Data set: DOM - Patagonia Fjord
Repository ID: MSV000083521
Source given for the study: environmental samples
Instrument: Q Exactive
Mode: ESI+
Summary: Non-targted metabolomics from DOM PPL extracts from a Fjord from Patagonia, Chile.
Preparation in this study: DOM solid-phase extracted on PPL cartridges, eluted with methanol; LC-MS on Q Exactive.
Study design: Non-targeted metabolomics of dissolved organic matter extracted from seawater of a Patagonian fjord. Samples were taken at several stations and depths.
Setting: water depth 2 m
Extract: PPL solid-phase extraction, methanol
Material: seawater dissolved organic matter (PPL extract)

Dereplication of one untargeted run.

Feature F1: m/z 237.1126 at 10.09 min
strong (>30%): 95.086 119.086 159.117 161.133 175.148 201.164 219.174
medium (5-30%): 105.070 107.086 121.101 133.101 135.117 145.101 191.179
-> The ion is C13H17O4+.
Assigned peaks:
- 159.117 C12H15+
- 145.101 C11H13+
- 135.117 C10H15+
- 119.086 C9H11+
- 107.086 C8H11+
- 105.070 C8H9+
- 95.086 C7H11+

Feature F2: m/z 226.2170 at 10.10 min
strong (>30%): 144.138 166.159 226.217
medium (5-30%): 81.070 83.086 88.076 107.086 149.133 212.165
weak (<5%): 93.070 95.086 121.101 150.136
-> Ion C14H28NO+, likely [M+H]+ of C14H27NO; structure open.
Ranked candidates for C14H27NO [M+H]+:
- N-cyclohexyloctanamide, CCCCCCCC(=O)NC1CCCCC1 0.20
- not listed 0.80
Assigned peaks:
- 226.217 precursor
- 166.159 C11H20N+
- 149.133 C11H17+
- 144.138 C8H18NO+
- 107.086 C8H11+
- 95.086 C7H11+
- 93.070 C7H9+
- 88.076 C4H10NO+
- 83.086 C6H11+
- 81.070 C6H9+

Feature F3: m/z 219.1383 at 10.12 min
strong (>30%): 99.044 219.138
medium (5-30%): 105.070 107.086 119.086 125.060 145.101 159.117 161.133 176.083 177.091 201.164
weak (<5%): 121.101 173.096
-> The ion is C14H19O2+.
Assigned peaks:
- 219.138 precursor
- 177.091 C11H13O2+
- 173.096 C12H13O+
- 161.133 C12H17+
- 159.117 C12H15+
- 145.101 C11H13+
- 125.060 C7H9O2+
- 119.086 C9H11+
- 107.086 C8H11+
- 105.070 C8H9+
- 99.044 C5H7O2+

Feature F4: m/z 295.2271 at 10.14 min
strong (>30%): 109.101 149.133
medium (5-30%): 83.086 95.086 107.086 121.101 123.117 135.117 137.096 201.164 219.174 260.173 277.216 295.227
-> The ion is C18H31O3+.
Assigned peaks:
- 295.227 precursor
- 277.216 C18H29O2+
- 219.174 C15H23O+
- 201.164 C15H21+
- 149.133 C11H17+
- 137.096 C9H13O+
- 135.117 C10H15+
- 123.117 C9H15+
- 109.101 C8H13+
- 107.086 C8H11+
- 95.086 C7H11+
- 83.086 C6H11+

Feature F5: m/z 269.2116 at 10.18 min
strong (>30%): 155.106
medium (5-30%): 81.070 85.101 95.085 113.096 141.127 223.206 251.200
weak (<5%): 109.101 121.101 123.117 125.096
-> The ion is C16H29O3+.
Assigned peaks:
- 251.200 C16H27O2+
- 223.206 C15H27O+
- 155.106 C9H15O2+
- 141.127 C9H17O+
- 125.096 C8H13O+
- 123.117 C9H15+
- 113.096 C7H13O+
- 109.101 C8H13+
- 95.085 C7H11+
- 85.101 C6H13+
- 81.070 C6H9+

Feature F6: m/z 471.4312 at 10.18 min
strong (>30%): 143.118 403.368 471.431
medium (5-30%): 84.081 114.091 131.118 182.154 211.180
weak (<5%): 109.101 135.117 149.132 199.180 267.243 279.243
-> Ion C31H55N2O+, likely [M+H]+ of C31H54N2O; structure open. Class: Prenol lipids.
Assigned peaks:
- 471.431 precursor
- 403.368 C26H47N2O+
- 279.243 C17H31N2O+
- 267.243 C16H31N2O+
- 211.180 C12H23N2O+
- 199.180 C11H23N2O+
- 182.154 C11H20NO+
- 149.132 C11H17+
- 143.118 C7H15N2O+
- 135.117 C10H15+
- 131.118 C6H15N2O+
- 114.091 C6H12NO+
- 109.101 C8H13+
- 84.081 C5H10N+

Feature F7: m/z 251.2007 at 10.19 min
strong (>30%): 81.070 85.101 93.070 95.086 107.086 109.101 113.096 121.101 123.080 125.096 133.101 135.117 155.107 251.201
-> The ion is C16H27O2+.
Assigned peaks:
- 251.201 precursor
- 155.107 C9H15O2+
- 135.117 C10H15+
- 125.096 C8H13O+
- 113.096 C7H13O+
- 109.101 C8H13+
- 107.086 C8H11+
- 95.086 C7H11+
- 93.070 C7H9+
- 85.101 C6H13+
- 81.070 C6H9+

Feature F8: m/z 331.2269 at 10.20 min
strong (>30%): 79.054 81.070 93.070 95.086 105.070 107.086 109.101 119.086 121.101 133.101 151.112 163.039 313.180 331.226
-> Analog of Norethandrolone (CCC1(O)CCC2C3CCC4=CC(=O)CCC4C3CCC21C); mass difference +27.9949, +CO. Ion C21H31O3+, neutral C21H30O3. The link is tentative.
Assigned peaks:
- 331.226 precursor
- 151.112 C10H15O+
- 119.086 C9H11+
- 109.101 C8H13+
- 107.086 C8H11+
- 105.070 C8H9+
- 95.086 C7H11+
- 93.070 C7H9+
- 81.070 C6H9+
- 79.054 C6H7+

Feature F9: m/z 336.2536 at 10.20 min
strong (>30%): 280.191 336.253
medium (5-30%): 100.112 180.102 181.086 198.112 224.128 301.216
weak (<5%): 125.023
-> The ion is C20H34NO3+.
Assigned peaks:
- 336.253 precursor
- 301.216 C20H29O2+
- 280.191 C16H26NO3+
- 224.128 C12H18NO3+
- 198.112 C10H16NO3+
- 181.086 C10H13O3+
- 180.102 C10H14NO2+
- 125.023 C6H5O3+
- 100.112 C6H14N+

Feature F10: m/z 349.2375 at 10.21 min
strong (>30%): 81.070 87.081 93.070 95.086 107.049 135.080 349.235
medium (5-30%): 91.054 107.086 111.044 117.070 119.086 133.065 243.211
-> Not annotated.

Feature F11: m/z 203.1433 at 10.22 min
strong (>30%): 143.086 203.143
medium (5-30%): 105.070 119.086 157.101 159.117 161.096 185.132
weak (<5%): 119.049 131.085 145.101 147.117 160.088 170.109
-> The ion is C14H19O+.
Assigned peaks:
- 203.143 precursor
- 185.132 C14H17+
- 161.096 C11H13O+
- 159.117 C12H15+
- 157.101 C12H13+
- 147.117 C11H15+
- 145.101 C11H13+
- 143.086 C11H11+
- 131.085 C10H11+
- 119.086 C9H11+
- 119.049 C8H7O+
- 105.070 C8H9+

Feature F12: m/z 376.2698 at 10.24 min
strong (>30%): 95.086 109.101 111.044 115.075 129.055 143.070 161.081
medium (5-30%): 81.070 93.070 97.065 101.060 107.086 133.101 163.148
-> Ion C19H38NO6+, likely [M+NH4]+ of C19H34O6; structure open. Class: Fatty Acyls.
Assigned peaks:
- 163.148 C12H19+
- 161.081 C7H13O4+
- 143.070 C7H11O3+
- 129.055 C6H9O3+
- 115.075 C6H11O2+
- 111.044 C6H7O2+
- 109.101 C8H13+
- 107.086 C8H11+
- 101.060 C5H9O2+
- 97.065 C6H9O+
- 95.086 C7H11+
- 93.070 C7H9+
- 81.070 C6H9+

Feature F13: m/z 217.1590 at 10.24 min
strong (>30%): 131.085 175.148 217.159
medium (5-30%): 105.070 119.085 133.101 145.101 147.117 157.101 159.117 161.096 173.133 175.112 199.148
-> The ion is C15H21O+.
Assigned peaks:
- 217.159 precursor
- 199.148 C15H19+
- 175.148 C13H19+
- 175.112 C12H15O+
- 173.133 C13H17+
- 161.096 C11H13O+
- 159.117 C12H15+
- 157.101 C12H13+
- 147.117 C11H15+
- 145.101 C11H13+
- 131.085 C10H11+
- 119.085 C9H11+
- 105.070 C8H9+

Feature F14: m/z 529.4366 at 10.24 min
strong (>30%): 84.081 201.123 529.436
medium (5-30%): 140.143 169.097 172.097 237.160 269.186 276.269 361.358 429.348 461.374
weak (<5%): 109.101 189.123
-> Ion C33H57N2O3+, likely [M+H]+ of C33H56N2O3; structure open. Class: Prenol lipids.
Assigned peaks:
- 529.436 precursor
- 461.374 C28H49N2O3+
- 429.348 C27H45N2O2+
- 361.358 C24H45N2+
- 276.269 C19H34N+
- 269.186 C14H25N2O3+
- 237.160 C13H21N2O2+
- 201.123 C9H17N2O3+
- 189.123 C8H17N2O3+
- 172.097 C8H14NO3+
- 169.097 C8H13N2O2+
- 140.143 C9H18N+
- 109.101 C8H13+
- 84.081 C5H10N+

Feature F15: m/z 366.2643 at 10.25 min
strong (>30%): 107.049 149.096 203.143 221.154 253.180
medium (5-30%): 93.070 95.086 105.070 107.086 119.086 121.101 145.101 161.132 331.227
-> The ion is C21H36NO4+.
Assigned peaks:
- 331.227 C21H31O3+
- 253.180 C15H25O3+
- 221.154 C14H21O2+
- 203.143 C14H19O+
- 161.132 C12H17+
- 149.096 C10H13O+
- 145.101 C11H13+
- 119.086 C9H11+
- 107.086 C8H11+
- 107.049 C7H7O+
- 105.070 C8H9+
- 95.086 C7H11+
- 93.070 C7H9+

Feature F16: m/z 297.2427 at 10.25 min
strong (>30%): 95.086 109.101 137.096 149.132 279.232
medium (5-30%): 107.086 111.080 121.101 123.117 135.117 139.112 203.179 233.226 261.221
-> The ion is C18H33O3+.
Assigned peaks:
- 279.232 C18H31O2+
- 261.221 C18H29O+
- 233.226 C17H29+
- 203.179 C15H23+
- 149.132 C11H17+
- 139.112 C9H15O+
- 137.096 C9H13O+
- 135.117 C10H15+
- 123.117 C9H15+
- 111.080 C7H11O+
- 109.101 C8H13+
- 107.086 C8H11+
- 95.086 C7H11+

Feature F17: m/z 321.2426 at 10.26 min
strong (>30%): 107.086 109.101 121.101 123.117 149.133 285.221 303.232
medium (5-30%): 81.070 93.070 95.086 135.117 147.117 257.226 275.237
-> Ion C20H33O3+, likely [M+H]+ of C20H32O3; structure open. Class: Prenol lipids.
Assigned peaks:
- 303.232 C20H31O2+
- 285.221 C20H29O+
- 275.237 C19H31O+
- 257.226 C19H29+
- 149.133 C11H17+
- 147.117 C11H15+
- 135.117 C10H15+
- 123.117 C9H15+
- 109.101 C8H13+
- 107.086 C8H11+
- 95.086 C7H11+
- 93.070 C7H9+
- 81.070 C6H9+

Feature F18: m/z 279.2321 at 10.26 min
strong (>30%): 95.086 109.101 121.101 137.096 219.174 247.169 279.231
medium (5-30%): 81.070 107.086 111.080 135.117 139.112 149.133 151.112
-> The ion is C18H31O2+.
Assigned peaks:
- 279.231 precursor
- 219.174 C15H23O+
- 151.112 C10H15O+
- 149.133 C11H17+
- 139.112 C9H15O+
- 137.096 C9H13O+
- 135.117 C10H15+
- 111.080 C7H11O+
- 109.101 C8H13+
- 107.086 C8H11+
- 95.086 C7H11+
- 81.070 C6H9+

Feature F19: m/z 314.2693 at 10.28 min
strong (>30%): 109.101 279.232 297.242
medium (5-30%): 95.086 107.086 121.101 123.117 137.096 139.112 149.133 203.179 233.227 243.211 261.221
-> The ion is C18H36NO3+.
Assigned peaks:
- 297.242 C18H33O3+
- 279.232 C18H31O2+
- 261.221 C18H29O+
- 243.211 C18H27+
- 233.227 C17H29+
- 203.179 C15H23+
- 149.133 C11H17+
- 139.112 C9H15O+
- 137.096 C9H13O+
- 123.117 C9H15+
- 109.101 C8H13+
- 107.086 C8H11+
- 95.086 C7H11+

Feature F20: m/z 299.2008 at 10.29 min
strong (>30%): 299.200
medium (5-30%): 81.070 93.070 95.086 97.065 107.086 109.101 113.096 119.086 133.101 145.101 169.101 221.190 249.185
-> The ion is C20H27O2+.
Assigned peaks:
- 299.200 precursor
- 249.185 C16H25O2+
- 169.101 C13H13+
- 145.101 C11H13+
- 119.086 C9H11+
- 113.096 C7H13O+
- 109.101 C8H13+
- 107.086 C8H11+
- 97.065 C6H9O+
- 95.086 C7H11+
- 93.070 C7H9+
- 81.070 C6H9+

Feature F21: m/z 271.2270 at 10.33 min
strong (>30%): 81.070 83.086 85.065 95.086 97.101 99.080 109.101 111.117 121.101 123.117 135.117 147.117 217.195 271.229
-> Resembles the [M+H]+ spectrum of 12-Hydroxy lauric acid (O=C(O)CCCCCCCCCCCO, m/z 217.1798); the precursor differs by +C4H6. Ion C16H31O3+, neutral C16H30O3. The formula is firmer than the structure.
Assigned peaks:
- 271.229 precursor
- 217.195 C16H25+
- 147.117 C11H15+
- 135.117 C10H15+
- 123.117 C9H15+
- 111.117 C8H15+
- 109.101 C8H13+
- 99.080 C6H11O+
- 97.101 C7H13+
- 95.086 C7H11+
- 85.065 C5H9O+
- 83.086 C6H11+
- 81.070 C6H9+

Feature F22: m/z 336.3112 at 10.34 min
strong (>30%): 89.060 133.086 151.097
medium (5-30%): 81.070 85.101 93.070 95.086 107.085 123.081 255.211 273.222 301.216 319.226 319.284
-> Triethylene Glycol Monododecyl Ether, CCCCCCCCCCCCOCCOCCOCCO or a close isomer (C18H38O4, [M+NH4]+).
Ranked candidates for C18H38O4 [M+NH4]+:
- Triethylene Glycol Monododecyl Ether, CCCCCCCCCCCCOCCOCCOCCO 0.37
- 2-[2-[2-(3-methylundecoxy)ethoxy]ethoxy]ethanol, CCCCCCCCC(C)CCOCCOCCOCCO 0.03
- not listed 0.60
Assigned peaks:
- 319.284 C18H39O4+
- 151.097 C6H15O4+
- 107.085 C8H11+
- 95.086 C7H11+
- 93.070 C7H9+
- 85.101 C6H13+
- 81.070 C6H9+

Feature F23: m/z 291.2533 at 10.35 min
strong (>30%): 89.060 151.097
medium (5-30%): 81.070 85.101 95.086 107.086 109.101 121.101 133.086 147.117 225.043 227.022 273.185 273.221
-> The ion is C16H35O4+. Possibly formed in the source.
Assigned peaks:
- 151.097 C6H15O4+
- 147.117 C11H15+
- 109.101 C8H13+
- 107.086 C8H11+
- 95.086 C7H11+
- 85.101 C6H13+
- 81.070 C6H9+

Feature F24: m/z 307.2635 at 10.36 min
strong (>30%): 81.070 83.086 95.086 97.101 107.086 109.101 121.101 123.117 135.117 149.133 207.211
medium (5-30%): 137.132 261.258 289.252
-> Ion C20H35O2+, likely [M+H]+ of C20H34O2; structure open.
Assigned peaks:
- 289.252 C20H33O+
- 261.258 C19H33+
- 207.211 C15H27+
- 149.133 C11H17+
- 137.132 C10H17+
- 135.117 C10H15+
- 123.117 C9H15+
- 109.101 C8H13+
- 107.086 C8H11+
- 97.101 C7H13+
- 95.086 C7H11+
- 83.086 C6H11+
- 81.070 C6H9+

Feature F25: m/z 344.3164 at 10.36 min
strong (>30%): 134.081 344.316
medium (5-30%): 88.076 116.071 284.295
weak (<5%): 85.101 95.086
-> Ion C20H42NO3+, likely [M+H]+ of C20H41NO3; structure open.
Assigned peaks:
- 344.316 precursor
- 284.295 C18H38NO+
- 134.081 C5H12NO3+
- 116.071 C5H10NO2+
- 95.086 C7H11+
- 88.076 C4H10NO+
- 85.101 C6H13+

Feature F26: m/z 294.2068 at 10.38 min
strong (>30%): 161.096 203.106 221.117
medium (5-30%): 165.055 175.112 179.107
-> The ion is C17H28NO3+. Class: Benzene and substituted derivatives.
Assigned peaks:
- 221.117 C13H17O3+
- 179.107 C11H15O2+
- 175.112 C12H15O+
- 165.055 C9H9O3+
- 161.096 C11H13O+

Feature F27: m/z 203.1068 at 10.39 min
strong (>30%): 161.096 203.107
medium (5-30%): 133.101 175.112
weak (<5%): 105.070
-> The ion is C13H15O2+.
Assigned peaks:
- 203.107 precursor
- 175.112 C12H15O+
- 161.096 C11H13O+
- 105.070 C8H9+

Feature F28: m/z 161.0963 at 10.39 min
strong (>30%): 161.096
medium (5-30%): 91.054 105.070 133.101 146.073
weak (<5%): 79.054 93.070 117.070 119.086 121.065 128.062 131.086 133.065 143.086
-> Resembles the [M+H]+ spectrum of 4-Phenyl-3-buten-2-one (CC(=O)C=Cc1ccccc1, m/z 147.0804); the precursor differs by +CH2. Formula C11H12O, [M+H]+. Probably one more CH2 (methylated form or homolog); the site is not known. Treat the relationship as a lead only. Possibly an in-source product of F26.
Assigned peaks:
- 161.096 precursor
- 146.073 C10H10O+•
- 143.086 C11H11+
- 131.086 C10H11+
- 121.065 C8H9O+
- 119.086 C9H11+
- 117.070 C9H9+
- 105.070 C8H9+
- 93.070 C7H9+
- 91.054 C7H7+
- 79.054 C6H7+

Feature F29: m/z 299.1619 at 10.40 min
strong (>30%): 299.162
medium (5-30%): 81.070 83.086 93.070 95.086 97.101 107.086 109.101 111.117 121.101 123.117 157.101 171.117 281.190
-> Ion C17H24NaO3+, likely [M+Na]+ of C17H24O3; structure open.
Assigned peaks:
- 299.162 precursor
- 171.117 C13H15+
- 157.101 C12H13+
- 123.117 C9H15+
- 111.117 C8H15+
- 109.101 C8H13+
- 107.086 C8H11+
- 97.101 C7H13+
- 95.086 C7H11+
- 93.070 C7H9+
- 83.086 C6H11+
- 81.070 C6H9+

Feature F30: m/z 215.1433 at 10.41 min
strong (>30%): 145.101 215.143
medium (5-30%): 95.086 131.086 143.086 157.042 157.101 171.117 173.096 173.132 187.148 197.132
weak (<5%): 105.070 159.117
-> The ion is C15H19O+. Class: Prenol lipids.
Assigned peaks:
- 215.143 precursor
- 197.132 C15H17+
- 187.148 C14H19+
- 173.132 C13H17+
- 173.096 C12H13O+
- 171.117 C13H15+
- 159.117 C12H15+
- 157.101 C12H13+
- 145.101 C11H13+
- 143.086 C11H11+
- 131.086 C10H11+
- 105.070 C8H9+
- 95.086 C7H11+
